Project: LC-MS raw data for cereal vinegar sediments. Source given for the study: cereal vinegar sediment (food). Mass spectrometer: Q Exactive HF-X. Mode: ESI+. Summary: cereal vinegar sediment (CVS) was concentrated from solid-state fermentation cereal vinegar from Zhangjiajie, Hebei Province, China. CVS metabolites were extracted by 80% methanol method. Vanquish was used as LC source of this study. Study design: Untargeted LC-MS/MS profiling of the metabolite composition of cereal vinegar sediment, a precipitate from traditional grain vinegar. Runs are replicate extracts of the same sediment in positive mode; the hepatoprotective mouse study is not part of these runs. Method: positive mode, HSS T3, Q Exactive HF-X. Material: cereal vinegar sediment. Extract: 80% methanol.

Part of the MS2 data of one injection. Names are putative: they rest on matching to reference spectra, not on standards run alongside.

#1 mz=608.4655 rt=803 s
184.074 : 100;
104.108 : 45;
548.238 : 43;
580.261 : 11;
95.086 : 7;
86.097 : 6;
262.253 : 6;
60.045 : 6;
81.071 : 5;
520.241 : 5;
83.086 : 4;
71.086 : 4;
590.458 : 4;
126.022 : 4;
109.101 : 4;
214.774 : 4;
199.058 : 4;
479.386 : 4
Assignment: lysophosphatidylcholine; LPC 24:0; C32H66NO7P; [M+H]+.

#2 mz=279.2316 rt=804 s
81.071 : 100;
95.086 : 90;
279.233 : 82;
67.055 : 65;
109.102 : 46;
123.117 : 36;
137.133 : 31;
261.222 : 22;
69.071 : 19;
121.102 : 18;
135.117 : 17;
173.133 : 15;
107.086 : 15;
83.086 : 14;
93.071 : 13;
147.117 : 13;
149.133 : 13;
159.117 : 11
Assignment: Ion formula C18H31O2+; adduct and structure open. Possibly formed in the source.

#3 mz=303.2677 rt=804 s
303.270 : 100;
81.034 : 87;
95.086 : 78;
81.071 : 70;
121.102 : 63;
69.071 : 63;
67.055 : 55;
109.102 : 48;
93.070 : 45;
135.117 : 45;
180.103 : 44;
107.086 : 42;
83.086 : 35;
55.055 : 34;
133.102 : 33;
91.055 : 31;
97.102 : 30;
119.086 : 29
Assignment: Ion formula C21H35O+; adduct and structure open.
Candidates for C21H34O [M+H]+, with the chance of each: 0.11 2-[(8Z,11Z)-heptadeca-8,11-dienyl]furan, CCCCCC=CCC=CCCCCCCCc1ccco1; 0.89 something else

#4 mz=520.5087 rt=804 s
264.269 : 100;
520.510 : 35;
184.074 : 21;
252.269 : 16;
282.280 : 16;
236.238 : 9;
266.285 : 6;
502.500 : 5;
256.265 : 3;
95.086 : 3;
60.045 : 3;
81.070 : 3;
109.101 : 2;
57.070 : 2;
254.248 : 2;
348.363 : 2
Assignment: Ion formula C34H66NO2+; adduct and structure open. Class: Sphingolipids.

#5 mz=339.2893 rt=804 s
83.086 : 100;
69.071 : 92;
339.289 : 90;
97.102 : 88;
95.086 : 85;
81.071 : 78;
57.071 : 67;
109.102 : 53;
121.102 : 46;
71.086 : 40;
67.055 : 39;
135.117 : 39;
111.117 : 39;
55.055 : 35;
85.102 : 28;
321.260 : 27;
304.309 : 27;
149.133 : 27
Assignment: C21H40O4, seen as [M+H-H2O]+: MG 18:1. The chain is known only by its carbons and double bonds.

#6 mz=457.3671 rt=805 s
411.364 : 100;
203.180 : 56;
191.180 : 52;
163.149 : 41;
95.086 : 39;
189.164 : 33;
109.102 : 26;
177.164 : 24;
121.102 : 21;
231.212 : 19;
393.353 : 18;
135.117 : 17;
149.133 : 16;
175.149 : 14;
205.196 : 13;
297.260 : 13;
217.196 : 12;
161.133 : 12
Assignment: C30H49O3+; most likely C30H48O3 as [M+H]+. No structure assigned.
Candidates for C30H48O3 [M+H]+, with the chance of each: 0.30 Oleanolic acid, CC1(C)CCC2(C(=O)O)CCC3(C)C(=CCC4C5(C)CCC(O)C(C)(C)C5CCC43C)C2C1; 0.15 Ursolic acid, CC1CCC2(C(=O)O)CCC3(C)C(=CCC4C5(C)CCC(O)C(C)(C)C5CCC43C)C2C1C; 0.08 CC(C)=C1CCC2(C(=O)O)CCC3(C)C(CCC4C5(C)CCC(O)C(C)(C)C5CCC43C)C12; 0.04 28-oxoallobetulin, CC1(C)CCC23CCC4(C)C(CCC5C6(C)CCC(O)C(C)(C)C6CCC54C)C2C1OC3=O; 0.03 Maprounic acid, CC1(C)CCC2(C(=O)O)CC=C3C(C)(CCC4C3(C)CCC3C(C)(C)C(O)CCC43C)C2C1; 0.40 something else

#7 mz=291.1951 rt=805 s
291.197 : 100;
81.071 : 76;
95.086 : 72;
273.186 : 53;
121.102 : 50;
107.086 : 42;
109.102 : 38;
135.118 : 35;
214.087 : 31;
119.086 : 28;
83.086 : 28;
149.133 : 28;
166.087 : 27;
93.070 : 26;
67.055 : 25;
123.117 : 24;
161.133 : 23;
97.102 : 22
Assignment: Tentative composition C18H27O3+.

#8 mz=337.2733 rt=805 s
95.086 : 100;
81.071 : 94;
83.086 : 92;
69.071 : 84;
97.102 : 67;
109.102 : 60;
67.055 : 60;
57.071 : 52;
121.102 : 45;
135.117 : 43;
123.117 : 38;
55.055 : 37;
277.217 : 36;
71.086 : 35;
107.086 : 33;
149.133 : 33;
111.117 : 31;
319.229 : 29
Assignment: Ion formula C21H37O3+; adduct and structure open. Possibly formed in the source.

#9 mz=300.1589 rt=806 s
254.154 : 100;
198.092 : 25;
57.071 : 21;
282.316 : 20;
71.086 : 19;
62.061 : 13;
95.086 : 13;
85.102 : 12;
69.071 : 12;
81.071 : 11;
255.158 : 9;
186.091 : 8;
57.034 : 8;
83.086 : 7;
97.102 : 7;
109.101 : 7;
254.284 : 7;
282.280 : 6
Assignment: Ion formula C18H22NO3+; adduct and structure open.

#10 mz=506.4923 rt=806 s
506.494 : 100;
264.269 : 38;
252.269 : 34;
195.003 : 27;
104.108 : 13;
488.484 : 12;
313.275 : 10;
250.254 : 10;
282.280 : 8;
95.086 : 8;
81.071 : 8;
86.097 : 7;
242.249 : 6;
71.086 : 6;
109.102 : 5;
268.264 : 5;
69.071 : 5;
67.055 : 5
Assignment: Ion formula C33H64NO2+; adduct and structure open.

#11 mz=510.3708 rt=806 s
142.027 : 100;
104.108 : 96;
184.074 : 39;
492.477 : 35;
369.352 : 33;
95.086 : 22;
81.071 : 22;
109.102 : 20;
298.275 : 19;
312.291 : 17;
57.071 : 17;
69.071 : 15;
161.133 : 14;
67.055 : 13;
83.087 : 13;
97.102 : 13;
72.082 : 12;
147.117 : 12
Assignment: Ion formula C29H53NO4P+; adduct and structure open.

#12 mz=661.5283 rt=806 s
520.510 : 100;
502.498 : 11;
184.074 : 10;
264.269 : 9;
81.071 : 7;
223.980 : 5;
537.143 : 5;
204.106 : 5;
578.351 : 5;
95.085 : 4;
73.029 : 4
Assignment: Ion formula C36H74N2O6P+; adduct and structure open.

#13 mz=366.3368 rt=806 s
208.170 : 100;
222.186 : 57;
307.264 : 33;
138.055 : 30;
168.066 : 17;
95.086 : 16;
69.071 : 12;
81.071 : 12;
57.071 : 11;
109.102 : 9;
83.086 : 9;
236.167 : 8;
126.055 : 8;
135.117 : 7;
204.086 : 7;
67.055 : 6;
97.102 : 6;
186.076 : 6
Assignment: Ion formula C23H44NO2+; adduct and structure open.

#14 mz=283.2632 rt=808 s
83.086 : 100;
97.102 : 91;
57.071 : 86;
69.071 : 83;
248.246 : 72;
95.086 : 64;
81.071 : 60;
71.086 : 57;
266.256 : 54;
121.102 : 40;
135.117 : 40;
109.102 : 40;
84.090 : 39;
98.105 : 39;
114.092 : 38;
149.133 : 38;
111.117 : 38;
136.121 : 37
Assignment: Ion formula C18H35O2+; adduct and structure open.

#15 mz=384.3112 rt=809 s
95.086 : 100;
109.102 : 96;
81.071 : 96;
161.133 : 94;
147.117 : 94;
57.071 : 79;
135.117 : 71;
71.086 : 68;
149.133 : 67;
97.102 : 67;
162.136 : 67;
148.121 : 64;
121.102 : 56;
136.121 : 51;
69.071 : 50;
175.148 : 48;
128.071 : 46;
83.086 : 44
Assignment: Tentative composition C22H42NO4+.

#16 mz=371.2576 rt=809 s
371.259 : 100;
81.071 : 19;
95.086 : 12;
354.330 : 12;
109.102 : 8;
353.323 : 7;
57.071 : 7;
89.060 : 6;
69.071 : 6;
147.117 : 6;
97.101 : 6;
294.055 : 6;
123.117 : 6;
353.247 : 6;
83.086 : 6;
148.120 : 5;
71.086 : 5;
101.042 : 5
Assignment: Ion formula C24H35O3+; adduct and structure open.

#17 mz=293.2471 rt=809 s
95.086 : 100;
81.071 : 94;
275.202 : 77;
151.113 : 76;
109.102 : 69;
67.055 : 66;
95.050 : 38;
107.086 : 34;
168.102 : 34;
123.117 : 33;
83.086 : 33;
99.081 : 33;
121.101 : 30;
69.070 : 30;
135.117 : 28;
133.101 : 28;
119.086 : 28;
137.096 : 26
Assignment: Ion formula C19H33O2+; adduct and structure open.

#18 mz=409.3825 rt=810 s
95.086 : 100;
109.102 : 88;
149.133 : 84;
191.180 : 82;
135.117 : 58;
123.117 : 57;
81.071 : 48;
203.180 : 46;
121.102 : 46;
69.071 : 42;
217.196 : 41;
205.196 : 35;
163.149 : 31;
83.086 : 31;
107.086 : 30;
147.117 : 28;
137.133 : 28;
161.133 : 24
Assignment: Ion formula C30H49+; adduct and structure open.

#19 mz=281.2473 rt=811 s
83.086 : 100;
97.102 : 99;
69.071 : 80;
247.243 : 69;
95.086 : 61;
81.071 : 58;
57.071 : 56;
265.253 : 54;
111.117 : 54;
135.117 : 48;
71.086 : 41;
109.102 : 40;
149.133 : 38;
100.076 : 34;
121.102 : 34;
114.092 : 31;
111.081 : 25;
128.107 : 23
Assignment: Ion formula C18H33O2+; adduct and structure open.

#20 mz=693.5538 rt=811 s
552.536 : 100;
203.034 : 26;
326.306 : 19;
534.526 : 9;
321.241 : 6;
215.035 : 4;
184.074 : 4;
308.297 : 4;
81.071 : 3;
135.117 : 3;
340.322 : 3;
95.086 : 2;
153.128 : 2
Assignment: C37H78N2O7P+; most likely C37H77N2O7P as [M+H]+. No structure assigned.
